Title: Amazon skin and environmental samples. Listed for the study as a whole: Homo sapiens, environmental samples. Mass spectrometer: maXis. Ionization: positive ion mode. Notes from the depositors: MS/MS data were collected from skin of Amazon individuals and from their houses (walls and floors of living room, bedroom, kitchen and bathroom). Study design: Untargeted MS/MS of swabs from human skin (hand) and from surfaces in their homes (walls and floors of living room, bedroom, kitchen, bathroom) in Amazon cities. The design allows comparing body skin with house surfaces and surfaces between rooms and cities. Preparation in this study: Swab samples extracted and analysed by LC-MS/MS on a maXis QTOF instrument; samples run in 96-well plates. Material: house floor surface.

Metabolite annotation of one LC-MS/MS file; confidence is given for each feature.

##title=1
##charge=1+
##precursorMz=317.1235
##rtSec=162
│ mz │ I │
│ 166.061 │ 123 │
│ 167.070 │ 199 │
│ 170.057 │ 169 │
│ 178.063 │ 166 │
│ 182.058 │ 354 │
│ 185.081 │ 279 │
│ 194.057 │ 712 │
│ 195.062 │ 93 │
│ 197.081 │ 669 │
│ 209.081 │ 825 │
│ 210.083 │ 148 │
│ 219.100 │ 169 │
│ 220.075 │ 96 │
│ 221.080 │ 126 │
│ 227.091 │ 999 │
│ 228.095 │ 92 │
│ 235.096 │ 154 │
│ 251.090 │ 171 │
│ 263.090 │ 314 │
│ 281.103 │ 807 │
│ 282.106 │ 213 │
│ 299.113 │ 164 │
Ion C14H21O8+, likely [M+H]+ of C14H20O8; structure open. Estimated probability 0.99.
Peaks:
167.070 C9H11O3+
170.057 C8H10O4+•
178.063 C10H10O3+•
182.058 C9H10O4+•
185.081 C9H13O4+
194.057 C10H10O4+•
197.081 C10H13O4+
209.081 C11H13O4+
221.080 C12H13O4+
227.091 C11H15O5+
235.096 C13H15O4+
251.090 C13H15O5+
263.090 C14H15O5+
281.103 C14H17O6+
299.113 C14H19O7+

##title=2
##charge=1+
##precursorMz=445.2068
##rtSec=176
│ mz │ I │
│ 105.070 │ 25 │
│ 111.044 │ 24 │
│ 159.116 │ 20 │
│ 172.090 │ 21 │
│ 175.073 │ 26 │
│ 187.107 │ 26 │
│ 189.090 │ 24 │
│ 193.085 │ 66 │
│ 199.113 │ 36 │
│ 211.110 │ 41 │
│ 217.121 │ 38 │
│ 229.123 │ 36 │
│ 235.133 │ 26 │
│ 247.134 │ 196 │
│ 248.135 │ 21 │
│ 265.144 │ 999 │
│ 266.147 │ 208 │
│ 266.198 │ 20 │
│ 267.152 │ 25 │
Level 3: C21H32O10 | [M+H]+ | CC(C=CC1(O)C2(C)COC1(C)CC(OC1OC(CO)C(O)C(O)C1O)C2)=CC(=O)O or isomer. Class: Lipids and lipid-like molecules > Prenol lipids.
Peaks:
111.044 C6H7O2+
193.085 C11H13O3+
217.121 C14H17O2+
229.123 C15H17O2+
235.133 C14H19O3+
247.134 C15H19O3+
265.144 C15H21O4+

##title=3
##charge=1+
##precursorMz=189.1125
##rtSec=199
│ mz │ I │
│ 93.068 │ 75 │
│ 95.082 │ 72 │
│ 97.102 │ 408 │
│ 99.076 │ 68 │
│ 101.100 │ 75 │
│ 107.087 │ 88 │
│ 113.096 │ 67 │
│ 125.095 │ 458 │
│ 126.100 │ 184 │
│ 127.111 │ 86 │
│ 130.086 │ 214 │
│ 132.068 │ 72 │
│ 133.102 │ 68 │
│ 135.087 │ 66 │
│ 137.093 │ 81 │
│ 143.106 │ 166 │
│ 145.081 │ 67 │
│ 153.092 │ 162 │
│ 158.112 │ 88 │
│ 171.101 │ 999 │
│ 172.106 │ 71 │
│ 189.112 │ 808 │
The ion is C9H17O4+. Estimated probability 1.00.
Peaks:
97.102 C7H13+
113.096 C7H13O+
143.106 C8H15O2+
153.092 C9H13O2+
171.101 C9H15O3+
189.112 C9H17O4+ precursor
Structure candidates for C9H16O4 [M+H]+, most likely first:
Azelaic acid, O=C(O)CCCCCCCC(=O)O, p=0.24
none of these, p=0.76

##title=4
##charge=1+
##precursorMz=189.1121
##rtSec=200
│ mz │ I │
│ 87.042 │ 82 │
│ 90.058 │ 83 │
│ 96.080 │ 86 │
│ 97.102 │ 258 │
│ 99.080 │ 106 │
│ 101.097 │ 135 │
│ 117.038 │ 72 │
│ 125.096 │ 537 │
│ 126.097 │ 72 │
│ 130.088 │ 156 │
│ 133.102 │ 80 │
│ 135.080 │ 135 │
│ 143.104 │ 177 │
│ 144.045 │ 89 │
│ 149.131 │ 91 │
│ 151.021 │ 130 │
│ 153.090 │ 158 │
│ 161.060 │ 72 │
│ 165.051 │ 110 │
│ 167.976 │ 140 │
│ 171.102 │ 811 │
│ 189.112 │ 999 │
The ion is C9H17O4+. Estimated probability 1.00.
Peaks:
97.102 C7H13+
99.080 C6H11O+
125.096 C8H13O+
135.080 C9H11O+
171.102 C9H15O3+
189.112 C9H17O4+ precursor
Structure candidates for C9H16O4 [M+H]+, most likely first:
Azelaic acid, O=C(O)CCCCCCCC(=O)O, p=0.32
none of these, p=0.68

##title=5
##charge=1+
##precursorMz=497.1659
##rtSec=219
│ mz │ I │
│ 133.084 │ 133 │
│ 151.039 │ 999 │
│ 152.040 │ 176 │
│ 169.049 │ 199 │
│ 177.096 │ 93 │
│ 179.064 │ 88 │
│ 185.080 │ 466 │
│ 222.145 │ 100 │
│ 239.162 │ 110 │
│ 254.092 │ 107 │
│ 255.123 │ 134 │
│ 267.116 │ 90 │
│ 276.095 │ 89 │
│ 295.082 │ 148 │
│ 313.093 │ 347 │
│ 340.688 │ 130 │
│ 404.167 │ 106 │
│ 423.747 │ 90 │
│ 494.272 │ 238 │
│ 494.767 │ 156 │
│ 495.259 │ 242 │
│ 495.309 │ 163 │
The ion is C23H29O12+. Estimated probability 0.95.
Peaks:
151.039 C8H7O3+
169.049 C8H9O4+
185.080 C9H13O4+
255.123 C13H19O5+
267.116 C21H15+
295.082 C14H15O7+
313.093 C14H17O8+
Structure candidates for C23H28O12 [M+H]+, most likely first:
COc1cc(C(=O)OCC2OC(Oc3cc(OC)c(OC)c(OC)c3)C(O)C(O)C2O)ccc1O, p=0.13
none of these, p=0.87

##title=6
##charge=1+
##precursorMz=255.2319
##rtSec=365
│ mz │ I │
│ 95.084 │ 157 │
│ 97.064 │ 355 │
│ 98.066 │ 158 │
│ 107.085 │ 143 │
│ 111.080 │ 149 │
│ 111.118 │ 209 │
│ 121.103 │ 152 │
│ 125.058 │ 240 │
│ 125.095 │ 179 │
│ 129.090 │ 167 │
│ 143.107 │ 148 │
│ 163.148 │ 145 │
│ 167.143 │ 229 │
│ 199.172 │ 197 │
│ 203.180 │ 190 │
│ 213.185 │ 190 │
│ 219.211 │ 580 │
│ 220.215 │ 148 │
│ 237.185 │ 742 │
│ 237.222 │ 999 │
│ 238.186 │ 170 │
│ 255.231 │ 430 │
The ion is C16H31O2+. Estimated probability 1.00.
Peaks:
97.064 C6H9O+
107.085 C8H11+
111.080 C7H11O+
111.118 C8H15+
125.095 C8H13O+
143.107 C8H15O2+
167.143 C11H19O+
203.180 C15H23+
213.185 C13H25O2+
219.211 C16H27+
237.222 C16H29O+
255.231 C16H31O2+ precursor

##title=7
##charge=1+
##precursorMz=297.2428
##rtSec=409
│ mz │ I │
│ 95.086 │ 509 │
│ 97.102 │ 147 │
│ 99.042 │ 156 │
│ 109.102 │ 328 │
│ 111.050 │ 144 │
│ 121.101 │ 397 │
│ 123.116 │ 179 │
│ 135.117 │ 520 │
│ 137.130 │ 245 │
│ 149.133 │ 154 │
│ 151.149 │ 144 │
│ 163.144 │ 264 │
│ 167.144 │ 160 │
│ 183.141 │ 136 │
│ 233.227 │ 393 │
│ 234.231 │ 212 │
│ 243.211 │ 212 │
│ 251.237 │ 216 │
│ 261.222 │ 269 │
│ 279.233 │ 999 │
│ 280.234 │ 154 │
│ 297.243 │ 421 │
The ion is C18H33O3+. Estimated probability 0.99.
Peaks:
95.086 C7H11+
121.101 C9H13+
123.116 C9H15+
135.117 C10H15+
149.133 C11H17+
151.149 C11H19+
167.144 C11H19O+
233.227 C17H29+
243.211 C18H27+
251.237 C17H31O+
261.222 C18H29O+
279.233 C18H31O2+
297.243 C18H33O3+ precursor

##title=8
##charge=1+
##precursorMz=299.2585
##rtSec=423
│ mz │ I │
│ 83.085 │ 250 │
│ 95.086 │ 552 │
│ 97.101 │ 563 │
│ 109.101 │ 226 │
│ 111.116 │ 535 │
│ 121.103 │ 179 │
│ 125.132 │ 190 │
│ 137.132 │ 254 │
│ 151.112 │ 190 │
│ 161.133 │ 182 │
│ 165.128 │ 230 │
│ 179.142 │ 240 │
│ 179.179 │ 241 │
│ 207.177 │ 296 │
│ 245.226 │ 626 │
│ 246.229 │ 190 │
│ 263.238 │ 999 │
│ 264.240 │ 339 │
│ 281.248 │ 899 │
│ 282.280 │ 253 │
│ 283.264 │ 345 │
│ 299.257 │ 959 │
The ion is C18H35O3+. Estimated probability 1.00.
Peaks:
83.085 C6H11+
95.086 C7H11+
97.101 C7H13+
109.101 C8H13+
111.116 C8H15+
125.132 C9H17+
137.132 C10H17+
151.112 C10H15O+
161.133 C12H17+
179.179 C13H23+
245.226 C18H29+
263.238 C18H31O+
281.248 C18H33O2+
299.257 C18H35O3+ precursor

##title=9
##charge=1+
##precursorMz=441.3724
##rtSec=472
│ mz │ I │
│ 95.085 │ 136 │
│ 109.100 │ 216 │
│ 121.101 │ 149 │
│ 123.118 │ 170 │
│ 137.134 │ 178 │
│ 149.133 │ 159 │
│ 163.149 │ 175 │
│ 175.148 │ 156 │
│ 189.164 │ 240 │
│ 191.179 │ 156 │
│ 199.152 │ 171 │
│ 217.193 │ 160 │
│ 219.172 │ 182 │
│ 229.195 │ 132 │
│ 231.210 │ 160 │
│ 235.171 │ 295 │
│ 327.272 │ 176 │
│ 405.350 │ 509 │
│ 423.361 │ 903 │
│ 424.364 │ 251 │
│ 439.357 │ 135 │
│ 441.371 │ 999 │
Ion C30H49O2+, likely [M+H]+ of C30H48O2; structure open. Estimated probability 0.96.
Peaks:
95.085 C7H11+
109.100 C8H13+
121.101 C9H13+
149.133 C11H17+
163.149 C12H19+
175.148 C13H19+
189.164 C14H21+
191.179 C14H23+
229.195 C17H25+
231.210 C17H27+
405.350 C30H45+
423.361 C30H47O+
441.371 C30H49O2+ precursor
